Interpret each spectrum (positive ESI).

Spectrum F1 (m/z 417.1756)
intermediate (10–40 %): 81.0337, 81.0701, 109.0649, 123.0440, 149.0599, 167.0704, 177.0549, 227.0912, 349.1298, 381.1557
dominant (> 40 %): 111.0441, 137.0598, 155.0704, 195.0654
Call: Likely formula C19H28O10 ([M+H]+, ion C19H29O10+). (p = 0.91). Retention 253 s.
Assigned peaks: 81.0337 C5H5O+; 81.0701 C6H9+; 109.0649 C7H9O+; 111.0441 C6H7O2+; 123.0440 C7H7O2+; 137.0598 C8H9O2+; 149.0599 C9H9O2+; 155.0704 C8H11O3+; 167.0704 C9H11O3+; 177.0549 C10H9O3+; 195.0654 C10H11O4+; 227.0912 C11H15O5+; 381.1557 C19H25O8+ (loss of 2 H2O)

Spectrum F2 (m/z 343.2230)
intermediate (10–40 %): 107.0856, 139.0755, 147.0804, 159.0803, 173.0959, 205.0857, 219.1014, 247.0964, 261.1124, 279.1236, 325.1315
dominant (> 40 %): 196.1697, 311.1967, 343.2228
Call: The ion is C17H31N2O5+. Another ion of the same compound would help confirm this. (p = 0.92). Retention 256 s.
Assigned peaks: 107.0856 C8H11+; 139.0755 C8H11O2+; 147.0804 C10H11O+; 159.0803 C11H11O+; 173.0959 C12H13O+; 196.1697 C12H22NO+; 311.1967 C16H27N2O4+ (loss of CH4O); 343.2228 precursor

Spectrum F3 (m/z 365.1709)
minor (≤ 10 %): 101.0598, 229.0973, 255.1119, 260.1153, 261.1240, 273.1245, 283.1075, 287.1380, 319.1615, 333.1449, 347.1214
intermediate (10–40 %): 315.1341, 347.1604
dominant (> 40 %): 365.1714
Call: Likely formula C18H24N2O6 ([M+H]+, ion C18H25N2O6+). (p = 0.83). Retention 246 s.
Assigned peaks: 101.0598 C5H9O2+; 229.0973 C13H13N2O2+; 260.1153 C14H16N2O3+•; 261.1240 C14H17N2O3+; 273.1245 C15H17N2O3+ (loss of C3H8O3); 283.1075 C16H15N2O3+ (loss of C2H10O3); 315.1341 C17H19N2O4+ (loss of CH6O2); 333.1449 C17H21N2O5+ (loss of CH4O); 347.1604 C18H23N2O5+ (loss of H2O); 365.1714 precursor

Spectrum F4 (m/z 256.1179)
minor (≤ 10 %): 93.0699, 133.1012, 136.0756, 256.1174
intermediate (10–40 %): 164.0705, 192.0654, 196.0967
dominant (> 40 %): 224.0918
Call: Likely formula C12H17NO5 ([M+H]+, ion C12H18NO5+). (p = 0.94). Retention 284 s.
Assigned peaks: 93.0699 C7H9+; 133.1012 C10H13+; 136.0756 C8H10NO+; 164.0705 C9H10NO2+ (loss of C3H8O3); 192.0654 C10H10NO3+ (loss of C2H8O2); 196.0967 C10H14NO3+ (loss of C2H4O2); 224.0918 C11H14NO4+ (loss of CH4O); 256.1174 precursor
Structure candidates for C12H17NO5 [M+H]+, most likely first: COC(=O)CCC1(C)C=C(CC(=O)OC)NC1=O (0.08); COC(=O)C=C1CNC(=O)C1(C)CCC(=O)OC (0.06); COC(=O)CCC1C(=O)NC2(C)OC(=O)CC12C (0.04); not listed (0.82)

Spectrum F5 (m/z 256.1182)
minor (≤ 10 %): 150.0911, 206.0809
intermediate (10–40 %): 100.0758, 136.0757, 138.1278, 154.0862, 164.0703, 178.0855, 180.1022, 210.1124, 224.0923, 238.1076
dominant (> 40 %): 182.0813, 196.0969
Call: Likely formula C12H17NO5 ([M+H]+, ion C12H18NO5+). (p = 0.85). Retention 261 s.
Assigned peaks: 100.0758 C5H10NO+; 136.0757 C8H10NO+; 138.1278 C9H16N+; 150.0911 C9H12NO+; 154.0862 C8H12NO2+; 164.0703 C9H10NO2+ (loss of C3H8O3); 178.0855 C10H12NO2+ (loss of C2H6O3); 180.1022 C10H14NO2+ (loss of C2H4O3); 182.0813 C9H12NO3+ (loss of C3H6O2); 196.0969 C10H14NO3+ (loss of C2H4O2); 206.0809 C11H12NO3+ (loss of CH6O2); 210.1124 C11H16NO3+ (loss of CH2O2); 224.0923 C11H14NO4+ (loss of CH4O); 238.1076 C12H16NO4+ (loss of H2O)

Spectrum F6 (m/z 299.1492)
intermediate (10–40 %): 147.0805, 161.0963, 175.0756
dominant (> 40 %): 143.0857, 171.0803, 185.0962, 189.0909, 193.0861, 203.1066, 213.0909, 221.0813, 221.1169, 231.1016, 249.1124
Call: Likely formula C15H22O6 ([M+H]+, ion C15H23O6+). (p = 0.99). Retention 259 s.
Assigned peaks: 143.0857 C11H11+; 147.0805 C10H11O+; 161.0963 C11H13O+; 171.0803 C12H11O+; 185.0962 C13H13O+; 189.0909 C12H13O2+; 193.0861 C11H13O3+; 203.1066 C13H15O2+ (loss of C2H8O4); 213.0909 C14H13O2+ (loss of CH10O4); 221.0813 C12H13O4+ (loss of C3H10O2); 221.1169 C13H17O3+ (loss of C2H6O3); 231.1016 C14H15O3+ (loss of CH8O3); 249.1124 C14H17O4+ (loss of CH6O2)

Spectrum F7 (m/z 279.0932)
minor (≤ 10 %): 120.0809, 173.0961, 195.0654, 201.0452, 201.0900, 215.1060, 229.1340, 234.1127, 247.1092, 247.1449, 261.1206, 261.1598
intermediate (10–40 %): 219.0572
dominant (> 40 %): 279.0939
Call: No confident match or formula. Retention 255 s.

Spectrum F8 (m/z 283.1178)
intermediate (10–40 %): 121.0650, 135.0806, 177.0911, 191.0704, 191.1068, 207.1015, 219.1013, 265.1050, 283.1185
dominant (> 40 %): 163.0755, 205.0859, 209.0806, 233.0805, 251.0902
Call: The ion is C14H19O6+. (p = 1.00). Retention 254 s.
Assigned peaks: 121.0650 C8H9O+; 135.0806 C9H11O+; 163.0755 C10H11O2+; 177.0911 C11H13O2+; 191.0704 C11H11O3+ (loss of C3H8O3); 191.1068 C12H15O2+ (loss of C2H4O4); 205.0859 C12H13O3+ (loss of C2H6O3); 207.1015 C12H15O3+ (loss of C2H4O3); 209.0806 C11H13O4+ (loss of C3H6O2); 219.1013 C13H15O3+ (loss of CH2O2 + H2O); 233.0805 C13H13O4+ (loss of CH6O2); 283.1185 precursor

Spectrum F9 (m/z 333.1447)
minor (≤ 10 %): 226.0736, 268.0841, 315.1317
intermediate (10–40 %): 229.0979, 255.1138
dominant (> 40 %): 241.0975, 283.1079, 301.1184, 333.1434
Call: Likely formula C17H20N2O5 ([M+H]+, ion C17H21N2O5+). (p = 0.89). Retention 278 s.
Assigned peaks: 229.0979 C13H13N2O2+; 241.0975 C14H13N2O2+ (loss of C3H8O3); 255.1138 C15H15N2O2+ (loss of C2H6O3); 283.1079 C16H15N2O3+ (loss of CH6O2); 301.1184 C16H17N2O4+ (loss of CH4O); 333.1434 precursor

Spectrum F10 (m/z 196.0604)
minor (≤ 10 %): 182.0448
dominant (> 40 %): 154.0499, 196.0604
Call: The ion is C9H10NO4+. (p = 1.00). Retention 279 s.
Assigned peaks: 154.0499 C7H8NO3+ (loss of C2H2O); 182.0448 C8H8NO4+ (loss of CH2); 196.0604 precursor

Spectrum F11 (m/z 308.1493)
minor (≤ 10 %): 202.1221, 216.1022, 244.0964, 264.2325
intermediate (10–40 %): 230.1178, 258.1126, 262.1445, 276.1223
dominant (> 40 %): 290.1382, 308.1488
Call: The ion is C16H22NO5+. (p = 1.00). Retention 263 s.
Assigned peaks: 202.1221 C13H16NO+; 216.1022 C13H14NO2+ (loss of C3H8O3); 230.1178 C14H16NO2+ (loss of C2H6O3); 244.0964 C14H14NO3+ (loss of C2H8O2); 258.1126 C15H16NO3+ (loss of CH6O2); 262.1445 C15H20NO3+ (loss of CH2O2); 276.1223 C15H18NO4+ (loss of CH4O); 290.1382 C16H20NO4+ (loss of H2O); 308.1488 precursor

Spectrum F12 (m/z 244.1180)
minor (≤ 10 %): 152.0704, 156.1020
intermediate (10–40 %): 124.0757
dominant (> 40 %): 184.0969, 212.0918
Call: The ion is C11H18NO5+. (p = 1.00). Retention 287 s.
Assigned peaks: 124.0757 C7H10NO+; 152.0704 C8H10NO2+ (loss of C3H8O3); 156.1020 C8H14NO2+ (loss of C3H4O3); 184.0969 C9H14NO3+ (loss of C2H4O2); 212.0918 C10H14NO4+ (loss of CH4O)

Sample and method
Source given for the study: environmental samples
Mass spectrometer: Q Exactive
Sample: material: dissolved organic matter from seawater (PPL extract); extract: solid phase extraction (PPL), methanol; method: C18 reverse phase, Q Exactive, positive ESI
Study: Lab ETNP 2017 and 2018
Keywords: DOM, marine metabolomes
